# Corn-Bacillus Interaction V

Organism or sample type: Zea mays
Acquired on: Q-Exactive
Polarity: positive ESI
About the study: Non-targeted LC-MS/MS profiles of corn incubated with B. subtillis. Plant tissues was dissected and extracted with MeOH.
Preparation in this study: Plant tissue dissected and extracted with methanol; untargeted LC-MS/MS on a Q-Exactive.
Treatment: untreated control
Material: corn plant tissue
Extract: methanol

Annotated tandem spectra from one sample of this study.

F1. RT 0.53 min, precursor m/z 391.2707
84.0810 / 4 C5H10N+, 97.0284 / 5 C5H5O2+, 98.0964 / 6 C6H12N+, 100.0757 / 9 C5H10NO+, 110.0601 / 4 C6H8NO+, 112.1121 / 16 C7H14N+, 113.0711 / 3 C5H9N2O+, 127.0390 / 5 C6H7O3+, 129.1387 / 11 C7H17N2+, 138.0550 / 19 C7H8NO2+, 139.0389 / 8 C7H7O3+, 147.0441 / 12 C9H7O2+, 149.0234 / 24 C8H5O3+, 155.1178 / 5 C8H15N2O+, 166.0500 / 55 C8H8NO3+, 167.0535 / 5, 171.1491 / 6 C9H19N2O+, 194.0448 / 6, 197.1286 / 9 C10H17N2O2+ (C11H18N2O lost), 204.1021 / 10 C12H14NO2+ (C9H21N3O lost), 242.1864 / 5 C12H24N3O2+ (C9H11NO lost), 245.2334 / 10 C12H29N4O+ (C9H6O2 lost), 254.1861 / 11 C13H24N3O2+ (C8H11NO lost), 256.2019 / 15 C13H26N3O2+ (C8H9NO lost), 271.2125 / 24 C13H27N4O2+ (C8H8O lost), 272.2158 / 4, 374.2431 / 4 C21H32N3O3+ (NH3 lost), 391.2705 / 100 C21H35N4O3+ (precursor)
Best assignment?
Ion formula probably C21H35N4O3+. (p = 0.56)

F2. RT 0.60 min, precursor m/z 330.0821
81.0337 / 1, 85.0285 / 21 C4H5O2+, 86.0318 / 1, 86.0965 / 1, 97.0284 / 7 C5H5O2+, 99.0440 / 1, 109.0284 / 3, 127.0389 / 5 C6H7O3+, 145.0495 / 3, 148.0394 / 1, 150.0550 / 16 C8H8NO2+ (C5H8O7 lost), 151.0585 / 2, 152.0342 / 9 C7H6NO3+ (C6H10O6 lost), 168.0292 / 100 C7H6NO4+ (C6H10O5 lost), 169.0328 / 9, 192.0293 / 1, 210.0396 / 4
Which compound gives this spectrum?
Ion formula C13H16NO9+; adduct and structure open. (p = 0.97)

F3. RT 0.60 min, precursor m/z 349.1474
84.0809 / 1, 85.0285 / 2 C4H5O2+, 98.0965 / 2, 100.0767 / 2, 107.0500 / 1 C7H7O+, 111.0443 / 1 C6H7O2+, 112.1121 / 3, 127.0404 / 1, 129.1386 / 4, 139.0390 / 9 C7H7O3+, 140.0699 / 1, 147.0457 / 1, 155.1180 / 2, 168.0317 / 1, 169.0520 / 1, 169.1335 / 2, 171.0652 / 15 C8H11O4+ (C5H15NaO5 lost), 171.1517 / 1, 172.0712 / 1, 187.0942 / 7 C7H16NaO4+ (C6H10O5 lost), 188.1004 / 1, 204.1021 / 3, 214.1954 / 1, 231.0207 / 1, 275.1752 / 1, 323.0907 / 1, 349.1471 / 100 C13H26NaO9+ (precursor)
Best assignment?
C13H26NaO9+; most likely C13H26O9 as [M+Na]+. No structure assigned. Class: Organooxygen compounds. Another ion of the same compound would help confirm this. (p = 0.93)

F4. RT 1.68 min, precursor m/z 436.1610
81.0337 / 4, 85.0285 / 60 C4H5O2+, 97.0285 / 12 C5H5O2+, 99.0441 / 4, 109.0285 / 10 C6H5O2+, 119.0730 / 11 C8H9N+•, 127.0390 / 17 C6H7O3+, 138.0550 / 8 C7H8NO2+, 145.0496 / 6 C6H9O4+, 147.0442 / 8 C9H7O2+, 166.0500 / 10 C8H8NO3+, 211.0755 / 36 C14H11O2+, 212.0788 / 6, 215.0704 / 99 C13H11O3+, 216.0739 / 16, 228.1021 / 52 C14H14NO2+, 229.1053 / 10, 257.0807 / 100 C15H13O4+ (C6H13NO5 lost), 258.0841 / 20, 270.1119 / 4, 273.0754 / 10 C15H13O5+ (C6H13NO4 lost), 274.0798 / 5, 274.1070 / 70 C15H16NO4+ (C6H10O5 lost), 275.1103 / 14, 316.1175 / 4 C17H18NO5+ (C4H8O4 lost), 390.1545 / 6 C20H24NO7+ (CH2O2 lost), 419.1336 / 13 C21H23O9+ (NH3 lost), 420.1376 / 4
What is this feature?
C21H26NO9+; most likely C21H25NO9 as [M+H]+. No structure assigned. (p = 0.96).
Candidates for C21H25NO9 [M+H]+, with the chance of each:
15% NC(Cc1ccc(Oc2ccc(OC3OC(CO)C(O)C(O)C3O)cc2)cc1)C(=O)O (in silico)
85% something else

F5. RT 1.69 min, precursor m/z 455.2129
84.0446 / 7 C4H6NO+, 138.0549 / 6 C7H8NO2+, 163.0391 / 16 C9H7O3+, 164.0440 / 1, 166.0522 / 4, 167.0843 / 2, 169.1336 / 7 C9H17N2O+, 195.0777 / 3, 213.0903 / 2, 215.1393 / 100 C10H19N2O3+, 216.1427 / 13, 241.0861 / 3, 255.0173 / 4, 273.0275 / 3, 292.2068 / 1, 338.1398 / 2, 393.0566 / 2, 411.0587 / 3, 429.0772 / 2, 439.0594 / 2
Identity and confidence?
Ion formula C20H31N4O8+; adduct and structure open. (p = 0.96).
Candidates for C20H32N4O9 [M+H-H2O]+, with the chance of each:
21% CC(C)C(NC(=O)C1CCCN1C(=O)C(CCC(=O)O)NC(=O)C(N)CCC(=O)O)C(=O)O (in silico)
79% something else

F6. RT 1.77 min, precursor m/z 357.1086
89.0385 / 2, 117.0335 / 2, 118.0369 / 1, 135.0441 / 5 C8H7O2+, 136.0474 / 4, 145.0285 / 6 C9H5O2+, 146.0318 / 7, 147.0342 / 1, 150.0551 / 1, 163.0391 / 100 C9H7O3+ (C9H10N2O3 lost), 164.0424 / 99, 165.0443 / 21, 166.0498 / 2, 178.0498 / 8 C9H8NO3+ (C9H9NO3 lost), 194.0447 / 1
Best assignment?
Ion C18H17N2O6+; neutral C18H16N2O6, RDBE 12; structure open.

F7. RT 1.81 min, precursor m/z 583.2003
85.0294 / 6 C4H5O2+, 86.9111 / 1, 97.0290 / 1, 111.1359 / 1, 127.0398 / 2, 137.0493 / 2, 140.0699 / 1, 145.0503 / 4, 153.0564 / 2, 164.0362 / 2, 166.0394 / 1, 166.0523 / 6, 167.0558 / 1, 181.0376 / 11 C8H7NO4+•, 194.0477 / 5, 196.0605 / 55 C9H10NO4+, 197.0667 / 6, 212.9780 / 1, 224.0555 / 100 C10H10NO5+, 225.0627 / 12 C10H11NO5+•, 226.0632 / 2, 242.0658 / 31 C10H12NO6+, 243.0734 / 5, 265.9914 / 1, 358.0601 / 1, 492.9091 / 1
Best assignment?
C22H35N2O16+; most likely C22H31NO16 as [M+NH4]+. No structure assigned. (p = 0.98)

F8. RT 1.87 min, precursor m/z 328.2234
84.9598 / 32, 86.0966 / 12 C5H12N+, 100.9912 / 6, 102.9706 / 6, 116.0721 / 4, 119.0029 / 5, 119.0506 / 5, 124.0884 / 5, 132.9824 / 9, 147.0457 / 5, 150.9915 / 29, 153.1022 / 6 C8H13N2O+ (C8H17NO3 lost), 155.1200 / 5, 167.1088 / 5, 169.0025 / 8, 169.1339 / 11 C9H17N2O+ (C7H13NO3 lost), 177.0097 / 5, 185.1651 / 7 C10H21N2O+ (C6H9NO3 lost), 197.1288 / 13 C10H17N2O2+ (C6H13NO2 lost), 221.0003 / 4, 229.1547 / 100 C11H21N2O3+ (C5H9NO lost), 230.1583 / 15, 240.0219 / 7, 258.0287 / 8, 264.9866 / 23, 265.0854 / 11, 282.9965 / 14, 328.2232 / 15 C16H30N3O4+ (precursor)
Best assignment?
C16H30N3O4+; most likely C16H29N3O4 as [M+H]+. No structure assigned. (p = 0.96).
Candidates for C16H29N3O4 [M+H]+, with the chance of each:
12% Diprotin B, CC(C)CC(NC(=O)C1CCCN1C(=O)C(N)C(C)C)C(=O)O
9% CCC(C)C(NC(=O)C1CCCN1C(=O)C(N)C(C)C)C(=O)O
79% something else

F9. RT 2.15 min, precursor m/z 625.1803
325.0703 / 44 C18H13O6+, 326.0747 / 15, 337.0700 / 34 C19H13O6+, 355.0815 / 100 C19H15O7+, 356.0843 / 24, 367.0810 / 59 C20H15O7+, 379.0816 / 29, 381.0966 / 16 C21H17O7+, 385.0917 / 23 C20H17O8+, 391.0807 / 15, 409.0917 / 61, 410.0949 / 23, 421.0926 / 32, 422.1037 / 11, 433.0907 / 27, 439.1026 / 51, 440.1150 / 13 C16H24O14+•, 451.1031 / 30, 457.1129 / 40 C23H21O10+ (C5H12O6 lost), 469.1132 / 31, 487.1237 / 60 C24H23O11+ (C4H10O5 lost), 488.1256 / 18, 505.1377 / 13, 511.1240 / 22 C26H23O11+ (C2H10O5 lost), 541.1449 / 13, 553.1338 / 19 C28H25O12+ (H8O4 lost), 571.1482 / 15, 589.1689 / 13
Which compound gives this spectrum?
Ion formula C28H33O16+; adduct and structure open. (p = 1.00)

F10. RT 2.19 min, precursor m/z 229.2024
81.0336 / 1, 84.0810 / 4 C5H10N+ (C6H15N3O lost), 97.0285 / 2, 109.0283 / 1, 112.1121 / 16 C7H14N+ (C4H11N3O lost), 113.0709 / 22 C5H9N2O+ (C6H16N2 lost), 113.1153 / 1, 114.0745 / 1, 127.0387 / 1, 129.1385 / 6 C7H17N2+ (C4H8N2O lost), 155.1179 / 100 C8H15N2O+ (C3H10N2 lost), 156.1217 / 10, 165.0422 / 2, 166.0500 / 2, 172.1444 / 3, 212.1758 / 20 C11H22N3O+ (NH3 lost), 213.1795 / 3, 229.2024 / 91 C11H25N4O+ (precursor)
What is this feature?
Ion formula C11H25N4O+; adduct and structure open. (p = 0.99)

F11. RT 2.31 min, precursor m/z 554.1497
81.0344 / 16 C5H5O+, 85.0285 / 62 C4H5O2+, 87.0086 / 15 C3H3O3+, 97.0284 / 36 C5H5O2+, 99.0451 / 16, 105.0184 / 23 C3H5O4+, 109.0285 / 32 C6H5O2+, 123.0455 / 25, 127.0390 / 73 C6H7O3+, 135.0441 / 22 C8H7O2+, 137.0250 / 16, 139.0390 / 100 C7H7O3+, 145.0514 / 30, 151.0410 / 17, 159.0308 / 16 C9H5NO2+•, 163.0395 / 24 C9H7O3+, 166.0520 / 14, 198.9721 / 17 C3H3O10+, 212.1065 / 24 C14H14NO+, 229.1548 / 40, 265.9785 / 13 C6H4NO11+, 287.0556 / 29 C15H11O6+, 289.0705 / 60 C15H13O6+, 290.0778 / 15 C15H14O6+•, 307.9897 / 13 C8H6NO12+, 313.0750 / 18, 325.1926 / 17, 331.0868 / 14 C10H19O12+
Best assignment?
Ion formula C24H28NO14+; adduct and structure open. (p = 1.00)

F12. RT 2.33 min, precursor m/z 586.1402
81.0344 / 4, 85.0285 / 11 C4H5O2+, 87.0083 / 2, 93.0344 / 1, 97.0285 / 7 C5H5O2+, 99.0448 / 2, 105.0193 / 4, 108.0456 / 1, 109.0287 / 6 C6H5O2+, 111.0441 / 20 C6H7O2+, 127.0391 / 10 C6H7O3+, 137.0234 / 86 C7H5O3+, 138.0267 / 7, 139.0390 / 40 C7H7O3+, 140.0441 / 4, 145.0512 / 4, 155.0340 / 100 C7H7O4+, 156.0373 / 10, 159.0289 / 5 C6H7O5+, 163.0408 / 1, 166.0523 / 3, 167.0340 / 90 C8H7O4+, 168.0376 / 10, 181.0512 / 3, 189.0413 / 1, 209.0475 / 5, 231.0521 / 3, 447.3488 / 5
What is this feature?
C24H28NO16+; most likely C24H24O16 as [M+NH4]+. No structure assigned. (p = 0.97)

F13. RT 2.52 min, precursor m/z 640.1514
81.0337 / 24 C5H5O+, 85.0285 / 17 C4H5O2+, 87.0078 / 12 C3H3O3+, 97.0285 / 26 C5H5O2+, 99.0440 / 9 C5H7O2+, 105.0195 / 10, 109.0285 / 54 C6H5O2+, 123.0455 / 12, 127.0390 / 100 C6H7O3+, 127.0869 / 8, 128.0440 / 7, 129.0196 / 6, 137.0232 / 13 C7H5O3+, 139.0391 / 55 C7H7O3+, 155.0837 / 8, 159.0289 / 10 C6H7O5+, 213.0425 / 10, 231.0497 / 12 C9H11O7+, 287.0543 / 16 C15H11O6+, 289.0700 / 17 C15H13O6+, 299.0589 / 7, 301.0699 / 62 C16H13O6+, 302.0733 / 19, 317.0499 / 9 C12H13O10+, 355.0883 / 9 C12H19O12+, 379.0892 / 7, 397.1000 / 6, 447.3562 / 7
Which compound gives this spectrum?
Ion formula probably C27H30NO17+. (p = 0.77)

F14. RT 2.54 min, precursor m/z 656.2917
85.0285 / 10 C4H5O2+, 93.0708 / 3, 97.0285 / 4 C5H5O2+, 103.0554 / 2, 109.0299 / 2, 121.0648 / 8 C8H9O+, 127.0389 / 4 C6H7O3+, 145.0496 / 4 C6H9O4+, 147.0461 / 2, 149.0599 / 35 C9H9O2+, 150.0653 / 3, 177.0546 / 6 C10H9O3+, 178.0631 / 2, 181.0860 / 50 C10H13O3+, 182.0895 / 5, 191.0705 / 4, 192.0806 / 2, 193.0860 / 8 C11H13O3+, 209.0810 / 100 C11H13O4+, 210.0845 / 14, 265.0892 / 1, 303.0546 / 2, 371.1329 / 4 C17H23O9+, 447.3497 / 3
What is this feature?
C31H46NO14+; most likely C31H42O14 as [M+NH4]+. No structure assigned. (p = 0.99)

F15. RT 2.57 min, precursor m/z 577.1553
295.0594 / 62 C17H11O5+, 307.0596 / 51 C18H11O5+, 308.0642 / 20, 313.0703 / 17, 325.0705 / 100 C18H13O6+, 326.0731 / 23, 335.0965 / 16 C13H19O10+, 337.0702 / 61 C19H13O6+, 349.0703 / 44 C20H13O6+, 351.0862 / 26 C20H15O6+, 353.0656 / 16, 375.0860 / 19, 379.0806 / 42 C21H15O7+ (C6H14O7 lost), 391.0813 / 33, 393.0969 / 30, 397.0924 / 15, 403.0809 / 25, 409.0916 / 27 C22H17O8+ (C5H12O6 lost), 421.0917 / 66, 422.0957 / 20, 427.1037 / 24 C22H19O9+ (C5H10O5 lost), 439.1023 / 91 C23H19O9+ (C4H10O5 lost), 440.1058 / 32, 457.1117 / 25 C23H21O10+ (C4H8O4 lost), 505.1135 / 17 C27H21O10+ (H8O4 lost), 523.1238 / 24 C27H23O11+ (3 H2O lost), 541.1338 / 36 C27H25O12+ (2 H2O lost), 559.1456 / 25 C27H27O13+ (H2O lost)
What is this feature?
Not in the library, but it fragments like 5,7-dihydroxy-3-(4-hydroxyphenyl)-6,8-bis[3,4,5-trihydroxy-6-(hydroxymethyl)oxan-2-yl]chromen-4-one (O=c1c(-c2ccc(O)cc2)coc2c(C3OC(CO)C(O)C(O)C3O)c(O)c(C3OC(CO)C(O)C(O)C3O)c(O)c12) offset by -18.0106 = -H2O. That gives C27H29O14+. Likely change: water lost: an anhydro form, or an in-source dehydration ion of the same compound. The formula is firmer than the structure.

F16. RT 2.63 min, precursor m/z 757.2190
85.0286 / 17 C4H5O2+, 287.0543 / 18 C15H11O6+, 299.0544 / 100 C16H11O6+, 300.0577 / 22, 311.0550 / 11 C17H11O6+, 315.0492 / 46 C16H11O7+, 316.0527 / 9, 323.0545 / 13 C18H11O6+, 325.0699 / 11 C18H13O6+, 327.0500 / 13 C17H11O7+, 329.0651 / 36 C17H13O7+, 330.0687 / 7, 339.0491 / 11 C18H11O7+, 339.0868 / 30 C19H15O6+, 341.0646 / 7 C18H13O7+, 353.0655 / 10 C19H13O7+, 367.0813 / 33 C20H15O7+, 368.0852 / 8, 395.0763 / 80 C21H15O8+, 396.0799 / 20, 413.0868 / 86 C21H17O9+, 414.0900 / 22, 431.0974 / 65 C21H19O10+, 432.1014 / 17, 513.1027 / 15, 539.1180 / 8, 593.1501 / 17 C27H29O15+ (C6H12O5 lost), 594.1553 / 7
Which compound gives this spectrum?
Ion formula C33H41O20+; adduct and structure open. (p = 1.00)

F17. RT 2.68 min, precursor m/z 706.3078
105.0698 / 9 C8H9+, 133.0648 / 21 C9H9O+, 140.0699 / 10, 149.0600 / 15 C9H9O2+, 152.0706 / 12 C8H10NO2+, 155.0703 / 8 C8H11O3+, 161.0598 / 100 C10H9O2+, 162.0634 / 11, 176.0857 / 9, 177.0549 / 17 C10H9O3+, 181.0869 / 9 C10H13O3+, 183.0653 / 10 C9H11O4+, 191.0702 / 12 C11H11O3+, 193.0860 / 100 C11H13O3+, 194.0921 / 14, 207.0659 / 8 C11H11O4+, 209.0809 / 39 C11H13O4+, 216.0870 / 36 C9H14NO5+, 299.0544 / 18 C16H11O6+, 315.0487 / 9 C16H11O7+, 327.0504 / 11 C17H11O7+, 329.0652 / 16 C17H13O7+, 331.0331 / 6, 395.0771 / 14, 413.0863 / 27 C21H17O9+, 414.0970 / 7, 444.1020 / 7, 498.1126 / 7
Which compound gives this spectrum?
Ion formula C35H48NO14+; adduct and structure open. (p = 0.99)

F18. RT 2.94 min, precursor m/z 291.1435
79.0550 / 3, 81.0701 / 79 C6H9+, 82.0740 / 7, 84.9606 / 10, 85.0657 / 8 C5H9O+, 87.0078 / 22 C3H3O3+, 91.0551 / 6 C7H7+, 93.0707 / 7 C7H9+ (C6H14O7 lost), 95.0864 / 6 C7H11+ (C6H12O7 lost), 105.0190 / 4, 105.0709 / 8 C8H9+ (C5H14O7 lost), 107.0857 / 10 C8H11+ (C5H12O7 lost), 109.0661 / 8, 109.1023 / 10, 123.1169 / 100 C9H15+ (C4H8O7 lost), 124.1203 / 10, 133.1011 / 27 C10H13+ (C3H10O7 lost), 134.1060 / 4, 141.1274 / 39 C9H17O+ (C4H6O6 lost), 142.1323 / 6, 151.1118 / 54 C10H15O+ (C3H8O6 lost), 152.1168 / 5, 159.1391 / 3, 169.1247 / 10, 187.1330 / 17 C10H19O3+ (C3H4O4 lost), 202.1089 / 3, 229.0782 / 10, 247.0877 / 3
Which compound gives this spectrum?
C13H23O7+; most likely C13H22O7 as [M+H]+. No structure assigned. (p = 0.98)

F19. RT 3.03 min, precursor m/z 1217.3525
85.0293 / 14 C4H5O2+, 287.0572 / 10, 299.0544 / 48 C16H11O6+, 311.0592 / 10, 313.0759 / 13 C10H17O11+, 315.0492 / 67 C16H11O7+, 316.0574 / 10 C16H12O7+•, 327.0537 / 10, 329.0704 / 13 C10H17O12+, 339.0535 / 7, 339.0917 / 22 C12H19O11+, 353.0313 / 6, 353.0698 / 5, 367.0815 / 45 C20H15O7+, 368.0885 / 6, 395.0764 / 100 C21H15O8+, 396.0798 / 24, 409.0935 / 20 C22H17O8+, 413.0867 / 48 C21H17O9+, 414.0965 / 12 C21H18O9+•, 427.1027 / 48 C22H19O9+, 428.1122 / 11 C22H20O9+•, 431.0965 / 45 C21H19O10+, 432.1068 / 6, 445.1218 / 36 C33H17O2+, 446.1253 / 12, 463.1232 / 55 C22H23O11+, 464.1276 / 23
What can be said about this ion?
Ion formula C56H65O30+; adduct and structure open. (p = 0.96)

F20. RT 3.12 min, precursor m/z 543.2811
85.0286 / 9 C4H5O2+, 93.0705 / 3, 95.0861 / 2, 97.0291 / 1, 103.0389 / 10 C4H7O3+, 107.0865 / 4 C8H11+, 109.1019 / 4, 111.0816 / 2, 121.1025 / 1, 123.0817 / 4, 123.1180 / 2, 127.0390 / 14 C6H7O3+, 135.0820 / 8, 135.1168 / 11 C10H15+, 140.0697 / 2, 145.0495 / 10 C6H9O4+, 159.1179 / 3, 161.1347 / 5, 163.0606 / 7 C6H11O5+, 177.1655 / 2, 191.1815 / 2, 201.1668 / 5, 219.1745 / 100 C15H23O+, 220.1782 / 20, 237.1850 / 30 C15H25O2+, 238.1919 / 5, 307.1048 / 1, 447.3508 / 3
Which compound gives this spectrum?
C27H43O11+; most likely C27H42O11 as [M+H]+. No structure assigned. (p = 0.93)

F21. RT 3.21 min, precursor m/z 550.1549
85.0288 / 3, 86.0972 / 1, 109.0294 / 2, 110.0609 / 1, 117.0345 / 2, 133.0872 / 1, 137.0613 / 1, 145.0285 / 28 C9H5O2+, 146.0332 / 2, 147.0457 / 2, 161.0604 / 1, 163.0390 / 13 C9H7O3+, 164.0443 / 1, 177.0548 / 100 C10H9O3+, 178.0580 / 11, 184.0612 / 1, 184.0736 / 7, 194.0449 / 12 C9H8NO4+, 195.0677 / 1, 221.0814 / 8 C12H13O4+, 321.1025 / 5, 339.1141 / 2, 447.3528 / 1, 493.2869 / 1
What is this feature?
C25H28NO13+; most likely C25H27NO13 as [M+H]+. No structure assigned. Class: Cinnamic acids and derivatives. (p = 0.91)

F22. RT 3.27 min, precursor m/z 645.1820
85.0294 / 2, 287.0596 / 8, 322.0501 / 3, 323.0559 / 3 C18H11O6+, 335.0523 / 21 C17H12NaO6+, 336.0606 / 3, 347.0535 / 23 C18H12NaO6+, 348.0611 / 6, 363.0478 / 23 C18H12NaO7+, 364.0602 / 6, 365.0699 / 9 C11H18NaO12+, 366.0745 / 2, 387.0430 / 2, 393.0652 / 8, 395.0743 / 17 C19H16NaO8+, 396.0834 / 2, 423.0779 / 2, 441.0571 / 7, 449.0836 / 25 C22H18NaO9+ (C7H16O6 lost), 450.0876 / 10, 467.0954 / 72 C22H20NaO10+ (C7H14O5 lost), 468.0986 / 19, 469.0502 / 3, 499.1299 / 2, 511.1259 / 2, 613.1536 / 40 C28H30NaO14+ (CH4O lost), 614.1555 / 12, 645.1799 / 100 C29H34NaO15+ (precursor)
Identity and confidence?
C29H34NaO15+; most likely C29H34O15 as [M+Na]+. No structure assigned. (p = 0.96)
